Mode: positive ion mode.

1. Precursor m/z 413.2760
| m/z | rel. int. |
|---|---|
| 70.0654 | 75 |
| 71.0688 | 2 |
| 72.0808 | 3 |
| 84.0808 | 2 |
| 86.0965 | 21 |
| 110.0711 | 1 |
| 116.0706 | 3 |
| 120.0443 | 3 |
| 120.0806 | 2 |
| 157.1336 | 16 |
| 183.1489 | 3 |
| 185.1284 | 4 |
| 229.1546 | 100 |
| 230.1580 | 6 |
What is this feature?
Likely formula C20H36N4O5 ([M+H]+, ion C20H37N4O5+). Likely class: Polypeptides. Confidence 0.99. Retention time: 3.0 min.
Peak assignments: 70.0654: C4H8N+; 86.0965: C5H12N+; 157.1336: C8H17N2O+; 185.1284: C9H17N2O2+; 229.1546: C11H21N2O3+ (C9H16N2O2 lost)

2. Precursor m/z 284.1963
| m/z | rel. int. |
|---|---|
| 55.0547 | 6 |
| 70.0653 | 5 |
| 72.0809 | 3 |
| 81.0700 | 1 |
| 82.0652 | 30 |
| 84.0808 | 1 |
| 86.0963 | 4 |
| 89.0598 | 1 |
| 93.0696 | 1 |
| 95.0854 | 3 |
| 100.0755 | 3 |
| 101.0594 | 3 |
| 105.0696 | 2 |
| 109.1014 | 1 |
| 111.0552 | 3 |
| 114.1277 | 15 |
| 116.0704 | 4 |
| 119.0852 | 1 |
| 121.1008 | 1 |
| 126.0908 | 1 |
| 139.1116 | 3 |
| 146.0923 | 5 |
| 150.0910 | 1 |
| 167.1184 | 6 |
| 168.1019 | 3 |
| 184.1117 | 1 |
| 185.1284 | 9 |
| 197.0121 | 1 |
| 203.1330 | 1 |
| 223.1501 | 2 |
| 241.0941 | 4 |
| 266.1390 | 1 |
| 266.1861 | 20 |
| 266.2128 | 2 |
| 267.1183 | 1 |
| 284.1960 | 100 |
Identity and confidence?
Best ion formula, uncertain: C14H26N3O3+. Confidence 0.66. Retention time: 3.0 min.
Peak assignments: 55.0547: C4H7+; 70.0653: C4H8N+; 72.0809: C4H10N+; 82.0652: C5H8N+; 84.0808: C5H10N+; 86.0963: C5H12N+ (C9H14N2O3 lost); 93.0696: C7H9+ (C7H17N3O3 lost); 95.0854: C7H11+ (C7H15N3O3 lost); 100.0755: C5H10NO+ (C9H16N2O2 lost); 101.0594: C5H9O2+ (C9H17N3O lost); 105.0696: C8H9+ (C6H17N3O3 lost); 111.0552: C5H7N2O+ (C9H19NO2 lost); 114.1277: C7H16N+ (C7H10N2O3 lost); 116.0704: C5H10NO2+ (C9H16N2O lost); 119.0852: C9H11+ (C5H15N3O3 lost); 121.1008: C9H13+ (C5H13N3O3 lost); 139.1116: C9H15O+ (C5H11N3O2 lost); 146.0923: C5H12N3O2+ (C9H14O lost); 167.1184: C9H15N2O+ (C5H11NO2 lost); 168.1019: C9H14NO2+ (C5H12N2O lost); 184.1117: C13H14N+ (CH12N2O3 lost); 185.1284: C9H17N2O2+ (C5H9NO lost); 266.1861: C14H24N3O2+ (H2O lost); 284.1960: precursor

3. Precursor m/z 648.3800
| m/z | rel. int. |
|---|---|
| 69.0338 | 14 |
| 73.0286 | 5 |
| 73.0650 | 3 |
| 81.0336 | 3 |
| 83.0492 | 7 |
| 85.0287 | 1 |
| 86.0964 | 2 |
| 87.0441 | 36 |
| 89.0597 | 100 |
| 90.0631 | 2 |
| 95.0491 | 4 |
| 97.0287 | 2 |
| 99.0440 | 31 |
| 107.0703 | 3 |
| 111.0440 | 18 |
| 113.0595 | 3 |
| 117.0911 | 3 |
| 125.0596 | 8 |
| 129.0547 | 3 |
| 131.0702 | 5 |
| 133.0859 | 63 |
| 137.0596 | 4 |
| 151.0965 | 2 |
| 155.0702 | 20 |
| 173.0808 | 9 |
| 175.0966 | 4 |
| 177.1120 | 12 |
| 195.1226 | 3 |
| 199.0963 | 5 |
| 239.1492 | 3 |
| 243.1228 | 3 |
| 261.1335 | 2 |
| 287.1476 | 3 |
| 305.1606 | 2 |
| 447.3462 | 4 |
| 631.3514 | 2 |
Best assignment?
Likely formula C28H54O15 ([M+NH4]+, ion C28H58NO15+). Confidence 0.96. Retention time: 3.0 min.
Ranked candidates for C28H54O15 [M+NH4]+: OCCOCCOCCOCCOCCOCCOC1COC2C(OCCOCCOCCOCCOCCO)COC12 (in silico): 0.14; none of these: 0.86
Peak assignments: 69.0338: C4H5O+; 73.0286: C3H5O2+; 83.0492: C5H7O+; 87.0441: C4H7O2+; 89.0597: C4H9O2+; 99.0440: C5H7O2+; 111.0440: C6H7O2+; 125.0596: C7H9O2+; 131.0702: C6H11O3+; 133.0859: C6H13O3+; 137.0596: C8H9O2+; 155.0702: C8H11O3+; 173.0808: C8H13O4+; 177.1120: C8H17O4+; 199.0963: C10H15O4+

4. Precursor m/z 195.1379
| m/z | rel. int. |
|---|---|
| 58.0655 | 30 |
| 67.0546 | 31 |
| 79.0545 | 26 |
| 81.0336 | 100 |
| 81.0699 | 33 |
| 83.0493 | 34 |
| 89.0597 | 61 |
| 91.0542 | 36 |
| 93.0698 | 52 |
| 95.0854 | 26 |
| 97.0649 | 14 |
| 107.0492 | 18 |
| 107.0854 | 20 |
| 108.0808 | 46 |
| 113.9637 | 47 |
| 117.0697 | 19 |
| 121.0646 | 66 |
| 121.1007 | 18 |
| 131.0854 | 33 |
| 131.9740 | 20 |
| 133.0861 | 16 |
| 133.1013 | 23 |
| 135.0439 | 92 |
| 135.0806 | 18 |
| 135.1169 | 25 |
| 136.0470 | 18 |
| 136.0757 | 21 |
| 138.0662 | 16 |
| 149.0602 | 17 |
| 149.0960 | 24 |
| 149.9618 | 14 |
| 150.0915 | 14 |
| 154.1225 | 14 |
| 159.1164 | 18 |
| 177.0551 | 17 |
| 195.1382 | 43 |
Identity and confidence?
Composition C12H19O2+; not identified further. Confidence 1.00. Retention time: 3.0 min.
Peak assignments: 67.0546: C5H7+ (C7H12O2 lost); 79.0545: C6H7+ (C6H12O2 lost); 81.0336: C5H5O+ (C7H14O lost); 81.0699: C6H9+ (C6H10O2 lost); 83.0493: C5H7O+ (C7H12O lost); 91.0542: C7H7+ (C5H12O2 lost); 93.0698: C7H9+ (C5H10O2 lost); 95.0854: C7H11+ (C5H8O2 lost); 97.0649: C6H9O+ (C6H10O lost); 107.0492: C7H7O+ (C5H12O lost); 107.0854: C8H11+ (C4H8O2 lost); 117.0697: C9H9+ (C3H10O2 lost); 121.0646: C8H9O+ (C4H10O lost); 121.1007: C9H13+ (C3H6O2 lost); 131.0854: C10H11+ (C2H8O2 lost); 133.1013: C10H13+ (C2H6O2 lost); 135.0806: C9H11O+ (C3H8O lost); 135.1169: C10H15+ (C2H4O2 lost); 149.0960: C10H13O+ (C2H6O lost); 159.1164: C12H15+ (2 H2O lost); 195.1382: precursor

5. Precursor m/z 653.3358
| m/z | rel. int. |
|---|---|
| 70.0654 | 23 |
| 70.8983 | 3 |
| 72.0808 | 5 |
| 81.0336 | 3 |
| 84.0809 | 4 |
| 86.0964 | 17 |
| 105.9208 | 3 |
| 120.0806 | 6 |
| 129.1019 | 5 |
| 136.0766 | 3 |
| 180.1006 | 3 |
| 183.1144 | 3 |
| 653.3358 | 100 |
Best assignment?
Formula C36H41FN8O3 ([M+H]+), rings plus double bonds: 20. No structure assigned. Retention time: 3.0 min.
Peak assignments: 70.0654: C4H8N+; 72.0808: C4H10N+; 81.0336: C5H5O+; 84.0809: C5H10N+; 86.0964: C5H12N+; 120.0806: C8H10N+; 129.1019: C6H13N2O+; 183.1144: C6H16FN2O3+; 653.3358: precursor

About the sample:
Organism or sample type: Homo sapiens
Instrument: Q Exactive
This injection: material: stool; treatment: stored dry (no buffer); method: C18 RP UHPLC positive, Q Exactive
Project: Neurogerm Core buffer-stored samples.
